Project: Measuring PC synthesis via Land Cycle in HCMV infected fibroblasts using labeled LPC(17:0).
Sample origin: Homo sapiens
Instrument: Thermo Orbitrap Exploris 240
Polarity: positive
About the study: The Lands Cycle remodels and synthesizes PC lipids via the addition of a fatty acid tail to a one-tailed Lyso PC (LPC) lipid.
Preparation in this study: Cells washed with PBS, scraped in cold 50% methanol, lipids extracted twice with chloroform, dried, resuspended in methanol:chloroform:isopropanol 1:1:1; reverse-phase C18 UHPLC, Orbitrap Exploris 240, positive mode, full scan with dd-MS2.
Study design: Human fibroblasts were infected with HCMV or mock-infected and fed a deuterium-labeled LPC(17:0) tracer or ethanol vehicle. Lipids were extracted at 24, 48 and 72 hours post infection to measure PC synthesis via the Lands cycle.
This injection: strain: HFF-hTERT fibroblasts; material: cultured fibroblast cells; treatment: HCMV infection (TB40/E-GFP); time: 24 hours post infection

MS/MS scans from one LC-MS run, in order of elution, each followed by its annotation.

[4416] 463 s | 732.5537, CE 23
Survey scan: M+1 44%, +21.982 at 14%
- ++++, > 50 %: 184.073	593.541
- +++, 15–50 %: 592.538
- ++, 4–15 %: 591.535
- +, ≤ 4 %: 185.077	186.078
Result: The ion is C40H79NO8P+. Class: Glycerophospholipids.
Annotated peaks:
184.073 = C5H15NO4P+
591.535 = C38H71O4+

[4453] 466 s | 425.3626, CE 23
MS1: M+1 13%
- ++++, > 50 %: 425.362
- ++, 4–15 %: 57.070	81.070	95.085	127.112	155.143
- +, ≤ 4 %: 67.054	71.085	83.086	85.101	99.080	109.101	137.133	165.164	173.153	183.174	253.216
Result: The ion is C26H49O4+.
Annotated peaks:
57.070 = C4H9+
67.054 = C5H7+
71.085 = C5H11+
81.070 = C6H9+
83.086 = C6H11+
85.101 = C6H13+
95.085 = C7H11+
99.080 = C6H11O+
109.101 = C8H13+
127.112 = C8H15O+
137.133 = C10H17+
155.143 = C10H19O+
165.164 = C12H21+
173.153 = C10H21O2+
183.174 = C12H23O+
253.216 = C16H29O2+
425.362 = precursor

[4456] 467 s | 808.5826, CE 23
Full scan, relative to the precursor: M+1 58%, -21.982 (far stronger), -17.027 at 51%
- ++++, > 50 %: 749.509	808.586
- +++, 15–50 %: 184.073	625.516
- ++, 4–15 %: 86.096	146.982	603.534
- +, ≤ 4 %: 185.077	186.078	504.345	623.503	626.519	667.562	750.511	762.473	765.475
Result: [M+Na]+ of PC 36:2, C44H84NO8P. Another ion of the same compound would help confirm this.
Annotated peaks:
86.096 = C5H12N+
146.982 = C2H5NaO4P+
603.534 = C39H71O4+
749.509 = C41H75NaO8P+
808.586 = precursor

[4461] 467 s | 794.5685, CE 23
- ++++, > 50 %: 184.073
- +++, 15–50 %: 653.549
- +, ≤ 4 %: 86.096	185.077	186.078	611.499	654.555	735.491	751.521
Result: The ion is C45H81NO8P+. Class: Glycerophospholipids.
Annotated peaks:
184.073 = C5H15NO4P+
653.549 = C43H73O4+

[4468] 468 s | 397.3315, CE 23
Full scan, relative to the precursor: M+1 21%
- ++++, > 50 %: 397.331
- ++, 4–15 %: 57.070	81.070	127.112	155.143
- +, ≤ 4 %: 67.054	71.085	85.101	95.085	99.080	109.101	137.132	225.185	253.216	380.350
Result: The ion is C24H45O4+. Class: Fatty Acyls. Possibly formed in the source.
Annotated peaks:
57.070 = C4H9+
67.054 = C5H7+
71.085 = C5H11+
81.070 = C6H9+
85.101 = C6H13+
95.085 = C7H11+
99.080 = C6H11O+
109.101 = C8H13+
127.112 = C8H15O+
137.132 = C10H17+
155.143 = C10H19O+
225.185 = C14H25O2+
253.216 = C16H29O2+
397.331 = precursor

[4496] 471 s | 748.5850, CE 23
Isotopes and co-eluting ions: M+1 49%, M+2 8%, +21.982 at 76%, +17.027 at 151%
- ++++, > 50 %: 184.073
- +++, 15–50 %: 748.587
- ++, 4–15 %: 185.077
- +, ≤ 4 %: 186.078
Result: C41H83NO8P+; most likely C41H82NO8P as [M+H]+. No structure assigned. Class: Glycerophospholipids.
Annotated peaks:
184.073 = C5H15NO4P+
748.587 = precursor

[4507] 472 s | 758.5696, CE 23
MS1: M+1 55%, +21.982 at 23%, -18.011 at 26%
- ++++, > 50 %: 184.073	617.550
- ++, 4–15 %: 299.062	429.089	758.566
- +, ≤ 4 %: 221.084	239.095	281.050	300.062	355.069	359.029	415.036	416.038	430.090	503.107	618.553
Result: The ion is C42H81NO8P+. Class: Glycerophospholipids.
Annotated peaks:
184.073 = C5H15NO4P+
617.550 = C40H73O4+
758.566 = precursor

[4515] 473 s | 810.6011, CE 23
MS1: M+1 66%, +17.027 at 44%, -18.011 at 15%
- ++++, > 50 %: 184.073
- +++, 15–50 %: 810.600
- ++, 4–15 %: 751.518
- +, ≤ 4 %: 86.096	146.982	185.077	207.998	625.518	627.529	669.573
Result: Lipid: PC 38:4 (C46H84NO8P, [M+H]+). Only the total of carbons and double bonds is known.
Annotated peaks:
184.073 = C5H15NO4P+
810.600 = precursor

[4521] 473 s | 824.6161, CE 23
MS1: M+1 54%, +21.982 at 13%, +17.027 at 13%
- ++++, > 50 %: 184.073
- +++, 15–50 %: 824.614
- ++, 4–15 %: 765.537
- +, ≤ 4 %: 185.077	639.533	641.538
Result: The ion is C47H87NO8P+. Class: Glycerophospholipids.
Annotated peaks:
184.073 = C5H15NO4P+
824.614 = precursor

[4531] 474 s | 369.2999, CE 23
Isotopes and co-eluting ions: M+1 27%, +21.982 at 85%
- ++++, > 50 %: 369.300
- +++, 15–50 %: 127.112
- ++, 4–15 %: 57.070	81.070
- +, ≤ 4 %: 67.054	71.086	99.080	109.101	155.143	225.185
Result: The ion is C22H41O4+. Class: Fatty Acyls.
Annotated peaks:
57.070 = C4H9+
67.054 = C5H7+
81.070 = C6H9+
99.080 = C6H11O+
109.101 = C8H13+
127.112 = C8H15O+
155.143 = C10H19O+
225.185 = C14H25O2+
369.300 = precursor

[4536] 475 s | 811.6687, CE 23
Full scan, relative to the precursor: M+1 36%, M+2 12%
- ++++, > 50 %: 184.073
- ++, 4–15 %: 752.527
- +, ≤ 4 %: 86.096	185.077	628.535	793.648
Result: Level 3: SM 42:3;O2 | C47H91N2O6P | [M+H]+. Only the total of carbons and double bonds is known.
Annotated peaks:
184.073 = C5H15NO4P+

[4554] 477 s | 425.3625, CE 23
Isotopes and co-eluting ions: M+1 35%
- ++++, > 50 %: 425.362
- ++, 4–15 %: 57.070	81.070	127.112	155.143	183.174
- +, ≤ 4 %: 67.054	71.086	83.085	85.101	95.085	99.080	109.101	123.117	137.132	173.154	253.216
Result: The ion is C26H49O4+.
Annotated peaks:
57.070 = C4H9+
67.054 = C5H7+
71.086 = C5H11+
81.070 = C6H9+
83.085 = C6H11+
85.101 = C6H13+
95.085 = C7H11+
99.080 = C6H11O+
109.101 = C8H13+
123.117 = C9H15+
127.112 = C8H15O+
137.132 = C10H17+
155.143 = C10H19O+
173.154 = C10H21O2+
183.174 = C12H23O+
253.216 = C16H29O2+
425.362 = precursor
